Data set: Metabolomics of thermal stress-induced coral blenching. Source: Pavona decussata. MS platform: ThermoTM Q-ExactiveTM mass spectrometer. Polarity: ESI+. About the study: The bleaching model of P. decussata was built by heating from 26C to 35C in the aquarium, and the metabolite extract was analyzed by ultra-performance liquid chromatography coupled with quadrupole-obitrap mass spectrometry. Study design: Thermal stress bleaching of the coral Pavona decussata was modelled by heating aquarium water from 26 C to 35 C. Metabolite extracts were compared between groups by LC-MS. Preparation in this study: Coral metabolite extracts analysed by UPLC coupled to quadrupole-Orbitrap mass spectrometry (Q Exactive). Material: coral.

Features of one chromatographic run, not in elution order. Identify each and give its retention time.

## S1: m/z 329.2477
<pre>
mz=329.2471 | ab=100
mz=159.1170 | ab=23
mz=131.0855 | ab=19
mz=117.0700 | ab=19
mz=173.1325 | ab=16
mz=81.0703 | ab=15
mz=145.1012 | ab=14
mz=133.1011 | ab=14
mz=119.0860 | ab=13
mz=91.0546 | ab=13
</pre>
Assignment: Composition C22H33O2+; not identified further. Retention time: 21.8 min.
Fragment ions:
  81.0703 C6H9+
  91.0546 C7H7+
  117.0700 C9H9+
  119.0860 C9H11+
  131.0855 C10H11+
  133.1011 C10H13+
  145.1012 C11H13+
  159.1170 C12H15+
  173.1325 C13H17+
  329.2471 C22H33O2+ precursor

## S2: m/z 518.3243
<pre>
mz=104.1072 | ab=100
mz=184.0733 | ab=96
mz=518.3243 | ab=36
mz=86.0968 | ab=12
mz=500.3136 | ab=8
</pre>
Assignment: Level 3: LPC 18:3 | C26H48NO7P | [M+H]+. Retention time: 21.8 min.
Fragment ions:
  86.0968 C5H12N+
  104.1072 C5H14NO+
  184.0733 C5H15NO4P+
  500.3136 C26H47NO6P+ (loss of H2O)
  518.3243 C26H49NO7P+ precursor

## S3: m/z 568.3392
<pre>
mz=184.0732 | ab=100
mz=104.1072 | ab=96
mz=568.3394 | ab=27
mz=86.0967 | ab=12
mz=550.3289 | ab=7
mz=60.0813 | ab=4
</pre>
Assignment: [M+H]+ of LPC 22:6, C30H50NO7P (rule-based lipid annotation). Retention time: 22.2 min.
Fragment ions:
  60.0813 C3H10N+
  86.0967 C5H12N+
  104.1072 C5H14NO+
  184.0732 C5H15NO4P+
  550.3289 C30H49NO6P+ (loss of H2O)
  568.3394 C30H51NO7P+ precursor

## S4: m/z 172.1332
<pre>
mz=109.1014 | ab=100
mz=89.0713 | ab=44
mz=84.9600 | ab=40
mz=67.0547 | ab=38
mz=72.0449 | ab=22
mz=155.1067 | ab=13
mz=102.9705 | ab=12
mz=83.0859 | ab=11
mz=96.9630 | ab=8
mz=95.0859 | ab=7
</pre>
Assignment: Composition C9H18NO2+; not identified further. Retention time: 22.3 min.
Fragment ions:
  67.0547 C5H7+
  72.0449 C3H6NO+
  83.0859 C6H11+ (loss of C3H7NO2)
  95.0859 C7H11+ (loss of C2H7NO2)
  109.1014 C8H13+ (loss of CH5NO2)
  155.1067 C9H15O2+ (loss of NH3)

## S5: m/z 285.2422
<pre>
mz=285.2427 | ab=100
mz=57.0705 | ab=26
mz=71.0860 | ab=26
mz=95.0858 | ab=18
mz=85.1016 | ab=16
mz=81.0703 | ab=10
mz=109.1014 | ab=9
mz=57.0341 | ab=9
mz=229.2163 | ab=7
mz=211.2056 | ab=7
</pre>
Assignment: Composition C17H33O3+; not identified further. Retention time: 21.8 min.
Fragment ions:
  57.0341 C3H5O+
  57.0705 C4H9+
  71.0860 C5H11+
  81.0703 C6H9+
  85.1016 C6H13+
  95.0858 C7H11+
  109.1014 C8H13+
  211.2056 C14H27O+ (loss of C3H6O2)
  229.2163 C14H29O2+ (loss of C3H4O)
  285.2427 C17H33O3+ precursor

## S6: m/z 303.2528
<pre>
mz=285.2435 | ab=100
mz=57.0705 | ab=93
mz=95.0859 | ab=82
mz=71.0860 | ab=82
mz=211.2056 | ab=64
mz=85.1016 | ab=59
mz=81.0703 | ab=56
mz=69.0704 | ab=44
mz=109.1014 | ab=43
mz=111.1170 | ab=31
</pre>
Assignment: Composition C17H35O4+; not identified further. Class: Glycerolipids. Retention time: 21.8 min.
Fragment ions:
  57.0705 C4H9+
  69.0704 C5H9+
  71.0860 C5H11+
  81.0703 C6H9+
  85.1016 C6H13+
  95.0859 C7H11+
  109.1014 C8H13+
  111.1170 C8H15+
  211.2056 C14H27O+ (loss of C3H8O3)
  285.2435 C17H33O3+ (loss of H2O)

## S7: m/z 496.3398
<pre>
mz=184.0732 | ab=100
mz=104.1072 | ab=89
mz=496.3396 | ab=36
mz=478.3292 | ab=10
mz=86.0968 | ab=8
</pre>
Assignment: Level 3: LPC 16:0 | C24H50NO7P | [M+H]+. Branching and the place of the chain on the backbone are not determined. Retention time: 22.6 min.
Fragment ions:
  86.0968 C5H12N+
  104.1072 C5H14NO+
  184.0732 C5H15NO4P+
  478.3292 C24H49NO6P+ (loss of H2O)
  496.3396 C24H51NO7P+ precursor

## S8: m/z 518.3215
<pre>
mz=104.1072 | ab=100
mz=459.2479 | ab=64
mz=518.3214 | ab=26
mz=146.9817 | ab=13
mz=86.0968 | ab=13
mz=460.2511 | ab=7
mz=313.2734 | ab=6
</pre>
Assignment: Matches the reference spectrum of LPC 16:0: C24H50NO7P, ion [M+Na]+. Retention time: 22.6 min.
Fragment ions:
  86.0968 C5H12N+
  104.1072 C5H14NO+
  146.9817 C2H5NaO4P+
  313.2734 C19H37O3+
  459.2479 C21H41NaO7P+ (loss of C3H9N)
  518.3214 C24H50NNaO7P+ precursor

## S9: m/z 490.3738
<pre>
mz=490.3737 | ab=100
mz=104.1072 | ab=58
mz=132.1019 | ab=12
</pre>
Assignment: Composition C26H52NO7+; not identified further. Retention time: 21.7 min.
Fragment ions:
  104.1072 C5H14NO+
  132.1019 C6H14NO2+
  490.3737 C26H52NO7+ precursor

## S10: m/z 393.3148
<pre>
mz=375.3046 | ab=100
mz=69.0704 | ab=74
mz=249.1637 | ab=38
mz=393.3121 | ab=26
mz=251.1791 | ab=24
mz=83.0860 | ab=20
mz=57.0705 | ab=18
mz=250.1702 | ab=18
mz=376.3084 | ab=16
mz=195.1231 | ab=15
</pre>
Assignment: Composition C28H41O+; not identified further. Retention time: 22.7 min.
Fragment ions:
  57.0705 C4H9+
  69.0704 C5H9+
  83.0860 C6H11+
  249.1637 C19H21+
  251.1791 C19H23+
  375.3046 C28H39+ (loss of H2O)
  393.3121 C28H41O+ precursor

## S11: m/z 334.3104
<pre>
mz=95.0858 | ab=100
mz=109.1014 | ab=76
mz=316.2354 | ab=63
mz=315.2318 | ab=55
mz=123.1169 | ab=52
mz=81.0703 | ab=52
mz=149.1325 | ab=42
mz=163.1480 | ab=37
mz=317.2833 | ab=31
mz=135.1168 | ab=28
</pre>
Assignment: Composition C22H40NO+; not identified further. Retention time: 22.2 min.
Fragment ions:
  81.0703 C6H9+
  95.0858 C7H11+
  109.1014 C8H13+
  123.1169 C9H15+
  135.1168 C10H15+
  149.1325 C11H17+
  163.1480 C12H19+

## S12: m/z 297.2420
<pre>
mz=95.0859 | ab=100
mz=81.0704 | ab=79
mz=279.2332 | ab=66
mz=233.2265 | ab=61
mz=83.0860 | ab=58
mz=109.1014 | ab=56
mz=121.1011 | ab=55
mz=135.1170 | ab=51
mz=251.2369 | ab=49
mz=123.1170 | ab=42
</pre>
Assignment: Composition C18H33O3+; not identified further. Retention time: 21.9 min.
Fragment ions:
  81.0704 C6H9+
  83.0860 C6H11+
  95.0859 C7H11+
  109.1014 C8H13+
  121.1011 C9H13+
  123.1170 C9H15+
  135.1170 C10H15+
  233.2265 C17H29+ (loss of CH2O2 + H2O)
  251.2369 C17H31O+ (loss of CH2O2)
  279.2332 C18H31O2+ (loss of H2O)

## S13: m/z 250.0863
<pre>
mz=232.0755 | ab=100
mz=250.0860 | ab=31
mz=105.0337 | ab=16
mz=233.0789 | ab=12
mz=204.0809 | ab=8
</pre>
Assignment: Composition C16H12NO2+; not identified further. Retention time: 22.2 min.
Fragment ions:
  105.0337 C7H5O+
  204.0809 C15H10N+ (loss of CH2O2)
  232.0755 C16H10NO+ (loss of H2O)
  250.0860 C16H12NO2+ precursor

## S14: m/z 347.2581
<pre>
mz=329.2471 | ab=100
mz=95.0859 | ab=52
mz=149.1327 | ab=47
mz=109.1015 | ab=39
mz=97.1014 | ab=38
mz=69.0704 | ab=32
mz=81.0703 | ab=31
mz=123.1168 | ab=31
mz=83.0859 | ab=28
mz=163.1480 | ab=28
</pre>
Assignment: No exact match. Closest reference: FA 20:3 ([M+H-H2O]+ 289.2526), shifted by +58.0055 (+C2H2O2). Ion formula C22H35O3+. The link is tentative. Retention time: 22.6 min.
Fragment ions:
  69.0704 C5H9+
  81.0703 C6H9+
  83.0859 C6H11+
  95.0859 C7H11+
  97.1014 C7H13+
  109.1015 C8H13+
  123.1168 C9H15+
  149.1327 C11H17+
  163.1480 C12H19+
  329.2471 C22H33O2+ (loss of H2O)

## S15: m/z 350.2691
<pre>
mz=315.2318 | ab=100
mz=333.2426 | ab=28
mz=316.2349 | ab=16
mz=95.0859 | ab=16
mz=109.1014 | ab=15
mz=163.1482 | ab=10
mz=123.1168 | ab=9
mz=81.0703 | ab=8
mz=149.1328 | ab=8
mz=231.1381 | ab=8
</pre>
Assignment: Composition C21H36NO3+; not identified further. Retention time: 22.1 min.
Fragment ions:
  81.0703 C6H9+
  95.0859 C7H11+
  109.1014 C8H13+
  123.1168 C9H15+
  149.1328 C11H17+
  163.1482 C12H19+
  315.2318 C21H31O2+ (loss of H2O + NH3)
  333.2426 C21H33O3+ (loss of NH3)

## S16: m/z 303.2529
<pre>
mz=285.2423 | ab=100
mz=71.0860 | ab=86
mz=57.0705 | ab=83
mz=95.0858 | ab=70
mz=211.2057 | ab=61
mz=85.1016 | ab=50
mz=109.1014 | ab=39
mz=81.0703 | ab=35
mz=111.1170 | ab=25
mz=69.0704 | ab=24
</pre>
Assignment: [M+H]+ of MG 14:0, C17H34O4; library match, given at the level the spectrum supports. Branching and the place of the chain on the backbone are not determined. Retention time: 22.3 min.
Fragment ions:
  57.0705 C4H9+
  69.0704 C5H9+
  71.0860 C5H11+
  81.0703 C6H9+
  85.1016 C6H13+
  95.0858 C7H11+
  109.1014 C8H13+
  111.1170 C8H15+
  211.2057 C14H27O+ (loss of C3H8O3)
  285.2423 C17H33O3+ (loss of H2O)

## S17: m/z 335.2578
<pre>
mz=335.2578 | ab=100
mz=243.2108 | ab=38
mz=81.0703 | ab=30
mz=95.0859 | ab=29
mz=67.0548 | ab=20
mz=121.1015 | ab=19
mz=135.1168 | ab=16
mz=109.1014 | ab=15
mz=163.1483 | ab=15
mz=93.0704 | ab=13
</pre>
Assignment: Composition C21H35O3+; not identified further. Retention time: 22.0 min.
Fragment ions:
  67.0548 C5H7+
  81.0703 C6H9+
  93.0704 C7H9+
  95.0859 C7H11+
  109.1014 C8H13+
  121.1015 C9H13+
  135.1168 C10H15+
  163.1483 C12H19+
  243.2108 C18H27+ (loss of C3H8O3)
  335.2578 C21H35O3+ precursor

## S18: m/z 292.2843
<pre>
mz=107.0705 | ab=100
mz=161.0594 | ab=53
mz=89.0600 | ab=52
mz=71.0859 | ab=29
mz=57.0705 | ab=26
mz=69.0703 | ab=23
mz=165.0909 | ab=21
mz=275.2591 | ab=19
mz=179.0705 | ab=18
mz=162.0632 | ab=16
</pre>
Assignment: Likely formula C16H34O3 ([M+NH4]+, ion C16H38NO3+). Retention time: 22.5 min.
Possible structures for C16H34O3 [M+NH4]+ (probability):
  2-(2-dodecoxyethoxy)ethanol, CCCCCCCCCCCCOCCOCCO, p=40%
  2-[2-(9-methylundecoxy)ethoxy]ethanol, CCC(C)CCCCCCCCOCCOCCO, p=4%
  something else, p=56%
Fragment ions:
  57.0705 C4H9+
  69.0703 C5H9+
  71.0859 C5H11+
  107.0705 C4H11O3+
  275.2591 C16H35O3+ (loss of NH3)

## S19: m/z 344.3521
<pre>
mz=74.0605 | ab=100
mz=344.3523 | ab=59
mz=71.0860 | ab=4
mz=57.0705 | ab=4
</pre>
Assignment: Likely formula C21H45NO2 ([M+H]+, ion C21H46NO2+). Retention time: 22.0 min.
Possible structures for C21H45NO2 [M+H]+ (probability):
  1-amino-3-octadecoxypropan-2-ol, CCCCCCCCCCCCCCCCCCOCC(O)CN, p=11%
  2-amino-3-octadecoxypropan-1-ol, CCCCCCCCCCCCCCCCCCOCC(N)CO, p=4%
  something else, p=85%
Fragment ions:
  57.0705 C4H9+
  71.0860 C5H11+
  74.0605 C3H8NO+
  344.3523 C21H46NO2+ precursor

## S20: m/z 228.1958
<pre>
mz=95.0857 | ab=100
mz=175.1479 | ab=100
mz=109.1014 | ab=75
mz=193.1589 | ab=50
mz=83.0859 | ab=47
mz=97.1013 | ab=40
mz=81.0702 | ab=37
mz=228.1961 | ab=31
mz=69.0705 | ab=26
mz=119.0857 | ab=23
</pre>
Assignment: Composition C13H26NO2+; not identified further. Class: Fatty Acyls. Retention time: 22.5 min.
Fragment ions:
  69.0705 C5H9+
  81.0702 C6H9+
  83.0859 C6H11+
  95.0857 C7H11+
  97.1013 C7H13+
  109.1014 C8H13+
  119.0857 C9H11+
  175.1479 C13H19+ (loss of 2 H2O + NH3)
  193.1589 C13H21O+ (loss of H2O + NH3)
  228.1961 C13H26NO2+ precursor

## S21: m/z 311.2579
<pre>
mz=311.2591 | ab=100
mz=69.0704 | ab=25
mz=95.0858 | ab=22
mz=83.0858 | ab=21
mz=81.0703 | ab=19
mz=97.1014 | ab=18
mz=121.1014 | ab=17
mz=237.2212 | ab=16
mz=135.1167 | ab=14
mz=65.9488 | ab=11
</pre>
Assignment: Composition C19H35O3+; not identified further. Retention time: 22.1 min.
Fragment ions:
  69.0704 C5H9+
  81.0703 C6H9+
  83.0858 C6H11+
  95.0858 C7H11+
  97.1014 C7H13+
  121.1014 C9H13+
  135.1167 C10H15+
  237.2212 C16H29O+ (loss of C3H6O2)
  311.2591 C19H35O3+ precursor

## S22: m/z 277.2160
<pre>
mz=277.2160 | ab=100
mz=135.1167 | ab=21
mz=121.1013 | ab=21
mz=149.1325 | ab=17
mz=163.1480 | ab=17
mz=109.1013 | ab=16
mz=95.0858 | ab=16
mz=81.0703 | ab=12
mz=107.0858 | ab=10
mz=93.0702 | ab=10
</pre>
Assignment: Composition C18H29O2+; not identified further. Retention time: 22.6 min.
Fragment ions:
  81.0703 C6H9+
  93.0702 C7H9+
  95.0858 C7H11+
  107.0858 C8H11+
  109.1013 C8H13+
  121.1013 C9H13+
  135.1167 C10H15+
  149.1325 C11H17+
  163.1480 C12H19+
  277.2160 C18H29O2+ precursor

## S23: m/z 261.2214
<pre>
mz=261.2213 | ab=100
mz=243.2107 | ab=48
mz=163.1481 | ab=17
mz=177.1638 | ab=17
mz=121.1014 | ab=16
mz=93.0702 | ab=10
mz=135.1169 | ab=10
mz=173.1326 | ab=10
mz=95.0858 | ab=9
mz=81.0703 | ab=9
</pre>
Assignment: Composition C18H29O+; not identified further. Retention time: 22.0 min.
Fragment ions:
  81.0703 C6H9+
  93.0702 C7H9+
  95.0858 C7H11+
  121.1014 C9H13+
  135.1169 C10H15+
  163.1481 C12H19+ (loss of C6H10O)
  173.1326 C13H17+ (loss of C5H12O)
  177.1638 C13H21+ (loss of C5H8O)
  243.2107 C18H27+ (loss of H2O)
  261.2213 C18H29O+ precursor

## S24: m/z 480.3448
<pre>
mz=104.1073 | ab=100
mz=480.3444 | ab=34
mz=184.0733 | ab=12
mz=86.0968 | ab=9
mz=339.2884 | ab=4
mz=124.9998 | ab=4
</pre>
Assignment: Composition C24H51NO6P+; not identified further. Retention time: 22.7 min.
Fragment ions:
  86.0968 C5H12N+
  104.1073 C5H14NO+
  124.9998 C2H6O4P+
  184.0733 C5H15NO4P+
  480.3444 C24H51NO6P+ precursor

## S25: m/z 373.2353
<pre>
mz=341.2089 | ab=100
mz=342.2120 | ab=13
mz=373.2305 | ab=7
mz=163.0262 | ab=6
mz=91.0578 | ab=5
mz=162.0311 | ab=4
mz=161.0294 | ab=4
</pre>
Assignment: Likely formula C21H34O4 ([M+Na]+, ion C21H34NaO4+). Retention time: 22.2 min.
Fragment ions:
  341.2089 C20H30NaO3+ (loss of CH4O)

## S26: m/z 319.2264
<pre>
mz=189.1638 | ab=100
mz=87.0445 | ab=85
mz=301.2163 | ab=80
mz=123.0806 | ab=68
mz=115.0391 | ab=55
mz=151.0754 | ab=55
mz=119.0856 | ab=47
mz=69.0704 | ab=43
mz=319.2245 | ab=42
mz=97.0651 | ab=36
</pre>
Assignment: Composition C20H31O3+; not identified further. Retention time: 22.0 min.
Fragment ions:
  69.0704 C5H9+
  87.0445 C4H7O2+
  97.0651 C6H9O+
  115.0391 C5H7O3+
  119.0856 C9H11+
  123.0806 C8H11O+
  151.0754 C9H11O2+
  189.1638 C14H21+
  301.2163 C20H29O2+ (loss of H2O)
  319.2245 C20H31O3+ precursor

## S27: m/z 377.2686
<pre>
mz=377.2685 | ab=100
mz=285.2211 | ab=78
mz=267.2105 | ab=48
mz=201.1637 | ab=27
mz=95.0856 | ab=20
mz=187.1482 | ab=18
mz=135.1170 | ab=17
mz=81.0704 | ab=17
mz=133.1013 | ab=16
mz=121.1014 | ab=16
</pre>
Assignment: Composition C23H37O4+; not identified further. Retention time: 21.9 min.
Fragment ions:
  81.0704 C6H9+
  95.0856 C7H11+
  121.1014 C9H13+
  133.1013 C10H13+
  135.1170 C10H15+
  187.1482 C14H19+
  201.1637 C15H21+
  267.2105 C20H27+
  285.2211 C20H29O+ (loss of C3H8O3)
  377.2685 C23H37O4+ precursor

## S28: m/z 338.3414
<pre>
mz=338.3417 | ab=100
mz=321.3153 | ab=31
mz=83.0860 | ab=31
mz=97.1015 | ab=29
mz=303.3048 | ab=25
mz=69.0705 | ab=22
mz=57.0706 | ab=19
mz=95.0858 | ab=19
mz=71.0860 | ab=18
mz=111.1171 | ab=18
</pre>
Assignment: Likely formula C22H43NO ([M+H]+, ion C22H44NO+). Retention time: 22.7 min.
Fragment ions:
  57.0706 C4H9+
  69.0705 C5H9+
  71.0860 C5H11+
  83.0860 C6H11+
  95.0858 C7H11+
  97.1015 C7H13+
  111.1171 C8H15+
  303.3048 C22H39+ (loss of H2O + NH3)
  321.3153 C22H41O+ (loss of NH3)
  338.3417 C22H44NO+ precursor

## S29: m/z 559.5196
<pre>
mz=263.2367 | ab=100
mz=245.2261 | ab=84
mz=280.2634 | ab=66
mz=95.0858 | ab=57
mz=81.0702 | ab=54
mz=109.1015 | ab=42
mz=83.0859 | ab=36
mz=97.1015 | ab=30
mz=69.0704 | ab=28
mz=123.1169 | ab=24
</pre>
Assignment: Composition C36H67N2O2+; not identified further. Retention time: 22.7 min.
Fragment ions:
  69.0704 C5H9+
  81.0702 C6H9+
  83.0859 C6H11+
  95.0858 C7H11+
  97.1015 C7H13+
  109.1015 C8H13+
  123.1169 C9H15+
  245.2261 C18H29+
  263.2367 C18H31O+
  280.2634 C18H34NO+

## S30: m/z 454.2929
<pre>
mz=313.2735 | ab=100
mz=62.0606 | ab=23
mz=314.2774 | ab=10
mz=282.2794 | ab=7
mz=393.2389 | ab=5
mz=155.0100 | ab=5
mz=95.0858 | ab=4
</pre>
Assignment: [M+H]+ of LPE 16:0, C21H44NO7P (rule-based lipid annotation). Branching and the place of the chain on the backbone are not determined. Retention time: 22.7 min.
Fragment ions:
  62.0606 C2H8NO+
  95.0858 C7H11+
  155.0100 C3H8O5P+
  282.2794 C18H36NO+
  313.2735 C19H37O3+

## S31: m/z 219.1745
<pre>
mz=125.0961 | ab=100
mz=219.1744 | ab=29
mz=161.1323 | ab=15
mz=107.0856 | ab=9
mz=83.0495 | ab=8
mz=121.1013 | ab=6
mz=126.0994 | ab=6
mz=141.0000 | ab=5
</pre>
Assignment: Likely formula C15H22O ([M+H]+, ion C15H23O+). Retention time: 21.7 min.
Possible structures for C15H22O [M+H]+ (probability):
  Curlone, C=C1C=CC(C(C)CC(=O)C=C(C)C)CC1, p=27%
  something else, p=73%
Fragment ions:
  83.0495 C5H7O+
  107.0856 C8H11+
  121.1013 C9H13+ (loss of C6H10O)
  125.0961 C8H13O+ (loss of C7H10)
  161.1323 C12H17+ (loss of C3H6O)
  219.1744 C15H23O+ precursor

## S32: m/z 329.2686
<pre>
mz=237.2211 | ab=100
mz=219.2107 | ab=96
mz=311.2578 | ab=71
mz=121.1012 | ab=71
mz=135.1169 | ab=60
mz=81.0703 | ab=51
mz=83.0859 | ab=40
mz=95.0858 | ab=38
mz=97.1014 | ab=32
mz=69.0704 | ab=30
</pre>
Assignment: Composition C19H37O4+; not identified further. Retention time: 22.1 min.
Fragment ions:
  69.0704 C5H9+
  81.0703 C6H9+
  83.0859 C6H11+
  95.0858 C7H11+
  97.1014 C7H13+
  121.1012 C9H13+
  135.1169 C10H15+
  219.2107 C16H27+
  237.2211 C16H29O+ (loss of C3H8O3)
  311.2578 C19H35O3+ (loss of H2O)

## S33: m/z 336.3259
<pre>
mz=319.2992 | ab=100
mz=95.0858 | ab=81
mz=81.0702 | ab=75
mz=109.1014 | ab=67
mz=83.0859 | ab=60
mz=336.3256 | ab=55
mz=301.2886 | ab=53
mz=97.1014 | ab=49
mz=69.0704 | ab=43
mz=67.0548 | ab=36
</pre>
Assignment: Likely formula C22H41NO ([M+H]+, ion C22H42NO+). Retention time: 22.4 min.
Fragment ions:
  67.0548 C5H7+
  69.0704 C5H9+
  81.0702 C6H9+
  83.0859 C6H11+
  95.0858 C7H11+
  97.1014 C7H13+
  109.1014 C8H13+
  301.2886 C22H37+ (loss of H2O + NH3)
  319.2992 C22H39O+ (loss of NH3)
  336.3256 C22H42NO+ precursor

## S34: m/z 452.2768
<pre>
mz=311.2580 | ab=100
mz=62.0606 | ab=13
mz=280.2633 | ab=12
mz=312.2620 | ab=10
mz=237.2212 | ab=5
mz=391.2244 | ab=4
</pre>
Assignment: Lipid: LPE 16:1 (C21H42NO7P, [M+H]+). The chain is known only by its carbons and double bonds. Retention time: 22.4 min.
Fragment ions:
  62.0606 C2H8NO+
  237.2212 C16H29O+
  280.2633 C18H34NO+
  311.2580 C19H35O3+
  391.2244 C19H36O6P+ (loss of C2H7NO)
